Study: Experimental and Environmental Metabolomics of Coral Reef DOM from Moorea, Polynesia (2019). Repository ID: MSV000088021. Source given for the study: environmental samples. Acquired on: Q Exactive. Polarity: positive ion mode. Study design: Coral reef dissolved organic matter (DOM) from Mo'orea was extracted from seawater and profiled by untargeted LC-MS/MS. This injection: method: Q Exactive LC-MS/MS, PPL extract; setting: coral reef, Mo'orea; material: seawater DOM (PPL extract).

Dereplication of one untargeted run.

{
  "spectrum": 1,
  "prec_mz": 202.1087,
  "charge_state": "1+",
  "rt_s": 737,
  "msms": [[161.082, 100, "C8H9N4+"], [202.109, 45, "C10H12N5+ precursor"], [120.056, 20, "C6H6N3+"], [179.093, 18], [93.045, 10, "C5H5N2+"], [79.029, 9, "C4H3N2+"], [134.071, 7, "C7H8N3+"], [175.098, 6, "C9H11N4+"], [162.090, 5], [121.064, 4]]
}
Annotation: The ion is C10H12N5+. Confidence 0.99.

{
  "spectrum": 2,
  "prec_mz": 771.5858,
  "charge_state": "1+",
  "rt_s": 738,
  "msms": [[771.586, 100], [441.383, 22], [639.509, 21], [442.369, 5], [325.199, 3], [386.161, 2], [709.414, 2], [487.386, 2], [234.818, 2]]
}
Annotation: Not annotated.

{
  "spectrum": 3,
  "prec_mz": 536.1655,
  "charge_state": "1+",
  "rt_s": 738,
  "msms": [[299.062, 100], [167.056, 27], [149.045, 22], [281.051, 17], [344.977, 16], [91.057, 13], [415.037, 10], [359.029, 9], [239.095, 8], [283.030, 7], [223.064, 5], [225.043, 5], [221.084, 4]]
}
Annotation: No annotation.

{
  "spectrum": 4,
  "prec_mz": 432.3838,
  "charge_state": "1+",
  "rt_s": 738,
  "msms": [[136.112, 100, "C9H14N+"], [119.086, 75, "C9H11+"], [168.139, 55, "C10H18NO+"], [93.070, 39, "C7H9+"], [151.112, 38, "C10H15O+"], [91.054, 27, "C7H7+"], [432.381, 13, "C28H50NO2+ precursor"], [400.358, 8, "C27H46NO+"], [121.101, 6, "C9H13+"], [81.070, 5, "C6H9+"], [95.086, 5, "C7H11+"], [107.086, 4, "C8H11+"]]
}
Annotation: C28H50NO2+; most likely C28H49NO2 as [M+H]+. No structure assigned. Confidence 0.73.

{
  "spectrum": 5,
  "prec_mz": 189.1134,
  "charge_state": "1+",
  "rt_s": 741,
  "msms": [[148.087, 100, "C8H10N3+"], [107.061, 77, "C6H7N2+"], [189.113, 42, "C10H13N4+ precursor"]]
}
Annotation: The ion is C10H13N4+. Confidence 0.99.

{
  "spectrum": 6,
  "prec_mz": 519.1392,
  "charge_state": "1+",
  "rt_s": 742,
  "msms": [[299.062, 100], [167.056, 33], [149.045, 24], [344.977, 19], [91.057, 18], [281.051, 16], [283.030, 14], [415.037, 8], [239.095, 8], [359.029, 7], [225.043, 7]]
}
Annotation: No confident match or formula.

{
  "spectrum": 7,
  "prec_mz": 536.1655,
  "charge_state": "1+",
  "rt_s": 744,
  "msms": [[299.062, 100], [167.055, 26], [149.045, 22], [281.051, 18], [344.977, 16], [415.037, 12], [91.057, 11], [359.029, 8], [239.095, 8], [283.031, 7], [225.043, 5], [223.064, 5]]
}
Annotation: No confident match or formula.

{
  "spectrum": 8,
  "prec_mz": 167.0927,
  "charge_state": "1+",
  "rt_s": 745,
  "msms": [[125.082, 100, "C5H9N4+"], [167.093, 13, "C7H11N4O+ precursor"], [150.103, 5]]
}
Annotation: C7H11N4O+; most likely C7H10N4O as [M+H]+. No structure assigned. Class: Organonitrogen compounds. Confidence 0.95.
Ranked candidates for C7H10N4O [M+H]+: CC(=O)Nc1nc(C)nc(C)n1 (in silico), p=0.06; CC(=O)Nc1nnc(C)c(C)n1 (in silico), p=0.05; N-[6-(methylamino)pyrimidin-4-yl]acetamide, CNc1cc(NC(C)=O)ncn1, p=0.04; not listed, p=0.85

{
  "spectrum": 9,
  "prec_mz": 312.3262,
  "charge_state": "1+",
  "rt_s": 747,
  "msms": [[312.327, 100, "C20H42NO+ precursor"], [88.076, 8, "C4H10NO+"], [102.091, 5, "C5H12NO+"], [271.264, 1], [116.107, 1, "C6H14NO+"], [97.101, 1, "C7H13+"], [226.950, 1], [85.101, 1, "C6H13+"], [295.160, 1], [158.066, 1], [83.086, 1, "C6H11+"]]
}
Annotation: C20H42NO+; most likely C20H41NO as [M+H]+. No structure assigned. Confidence 0.95.
Ranked candidates for C20H41NO [M+H]+: Icosanamide, CCCCCCCCCCCCCCCCCCCC(N)=O, p=0.22; N-octadecylacetamide, CCCCCCCCCCCCCCCCCCNC(C)=O, p=0.04; not listed, p=0.74

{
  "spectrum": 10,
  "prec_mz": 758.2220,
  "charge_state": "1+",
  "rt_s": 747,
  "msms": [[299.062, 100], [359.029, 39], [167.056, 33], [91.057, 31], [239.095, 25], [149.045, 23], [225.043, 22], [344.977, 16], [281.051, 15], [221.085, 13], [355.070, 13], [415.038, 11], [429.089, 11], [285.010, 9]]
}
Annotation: Not annotated.

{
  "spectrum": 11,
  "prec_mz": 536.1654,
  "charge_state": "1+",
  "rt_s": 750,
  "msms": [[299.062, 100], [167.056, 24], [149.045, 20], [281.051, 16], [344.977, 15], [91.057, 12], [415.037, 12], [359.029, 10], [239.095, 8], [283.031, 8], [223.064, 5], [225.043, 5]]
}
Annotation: Unassigned.

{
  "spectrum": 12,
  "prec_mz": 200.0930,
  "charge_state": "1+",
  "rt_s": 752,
  "msms": [[160.074, 100, "C8H8N4+•"], [200.093, 90, "C10H10N5+ precursor"], [159.067, 81, "C8H7N4+"], [136.051, 73], [118.040, 56, "C6H4N3+"], [109.040, 30], [133.063, 25, "C7H7N3+•"], [132.056, 18, "C7H6N3+"], [173.082, 12, "C9H9N4+"], [120.056, 6, "C6H6N3+"], [122.071, 6, "C6H8N3+"], [177.077, 5], [105.045, 5, "C6H5N2+"], [150.066, 4]]
}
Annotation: The ion is C10H10N5+. Confidence 0.93.

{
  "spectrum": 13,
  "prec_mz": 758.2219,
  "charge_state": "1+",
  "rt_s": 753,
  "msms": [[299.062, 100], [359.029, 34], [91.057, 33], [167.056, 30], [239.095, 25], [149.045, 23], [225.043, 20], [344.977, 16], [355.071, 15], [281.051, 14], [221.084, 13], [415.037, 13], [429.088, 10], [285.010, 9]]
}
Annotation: No annotation.

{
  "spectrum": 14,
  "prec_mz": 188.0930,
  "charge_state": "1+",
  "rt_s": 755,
  "msms": [[106.053, 100, "C6H6N2+•"], [147.079, 96, "C8H9N3+•"], [147.067, 80, "C7H7N4+"], [188.093, 63, "C9H10N5+ precursor"], [107.060, 35, "C6H7N2+"], [165.077, 27], [106.041, 22, "C5H4N3+"], [165.009, 19], [161.082, 18, "C8H9N4+"], [146.998, 18], [120.056, 15, "C6H6N3+"], [122.071, 14, "C6H8N3+"], [146.071, 10, "C8H8N3+"], [148.087, 9, "C8H10N3+"]]
}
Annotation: The ion is C9H10N5+. Confidence 0.98.

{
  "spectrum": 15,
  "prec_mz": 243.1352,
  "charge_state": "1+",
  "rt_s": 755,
  "msms": [[202.109, 100, "C10H12N5+"], [161.082, 88, "C8H9N4+"], [220.119, 81], [179.093, 38], [243.136, 22, "C12H15N6+ precursor"], [120.056, 10, "C6H6N3+"], [122.072, 4, "C6H8N3+"]]
}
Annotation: The ion is C12H15N6+. Another ion of the same compound would help confirm this. Confidence 0.97.

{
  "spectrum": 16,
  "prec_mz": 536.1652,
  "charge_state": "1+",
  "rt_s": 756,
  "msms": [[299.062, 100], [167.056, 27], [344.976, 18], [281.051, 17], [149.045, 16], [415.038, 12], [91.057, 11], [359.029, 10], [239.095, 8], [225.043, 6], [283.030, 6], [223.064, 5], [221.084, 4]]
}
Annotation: Unknown.

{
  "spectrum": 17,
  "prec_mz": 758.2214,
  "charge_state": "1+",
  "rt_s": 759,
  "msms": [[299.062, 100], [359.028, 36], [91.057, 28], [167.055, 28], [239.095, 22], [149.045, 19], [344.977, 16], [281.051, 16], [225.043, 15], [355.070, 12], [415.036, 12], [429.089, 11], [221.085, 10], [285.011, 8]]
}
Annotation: No annotation.

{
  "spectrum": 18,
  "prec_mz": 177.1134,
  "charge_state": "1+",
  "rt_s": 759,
  "msms": [[177.114, 100, "C9H13N4+ precursor"], [136.088, 59, "C7H10N3+"], [149.023, 37], [122.071, 30, "C6H8N3+"], [95.061, 28, "C5H7N2+"], [134.071, 17, "C7H8N3+"], [135.077, 16], [97.076, 14, "C5H9N2+"], [109.076, 12, "C6H9N2+"], [160.087, 11, "C9H10N3+"], [150.103, 11, "C8H12N3+"], [137.095, 10, "C7H11N3+•"], [135.067, 10, "C6H7N4+"], [82.053, 8]]
}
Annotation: The ion is C9H13N4+. Confidence 1.00.

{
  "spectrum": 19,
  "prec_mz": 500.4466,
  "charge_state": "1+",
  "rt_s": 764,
  "msms": [[93.070, 100, "C7H9+"], [201.164, 40, "C15H21+"], [161.133, 36, "C12H17+"], [145.101, 20, "C11H13+"], [91.054, 12, "C7H7+"], [282.280, 11, "C18H36NO+"], [236.201, 11, "C15H26NO+"], [219.175, 10, "C15H23O+"], [159.117, 10, "C12H15+"], [173.133, 9, "C13H17+"], [119.085, 8, "C9H11+"], [105.070, 7, "C8H9+"], [500.452, 6, "C33H58NO2+ precursor"], [107.085, 6, "C8H11+"]]
}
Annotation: The ion is C33H58NO2+. Confidence 0.91.

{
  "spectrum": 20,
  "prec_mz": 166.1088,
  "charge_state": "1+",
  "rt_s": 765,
  "msms": [[125.082, 100, "C5H9N4+"], [124.087, 50, "C6H10N3+"], [166.109, 28, "C7H12N5+ precursor"], [149.082, 17, "C7H9N4+"]]
}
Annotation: The ion is C7H12N5+. Confidence 1.00.
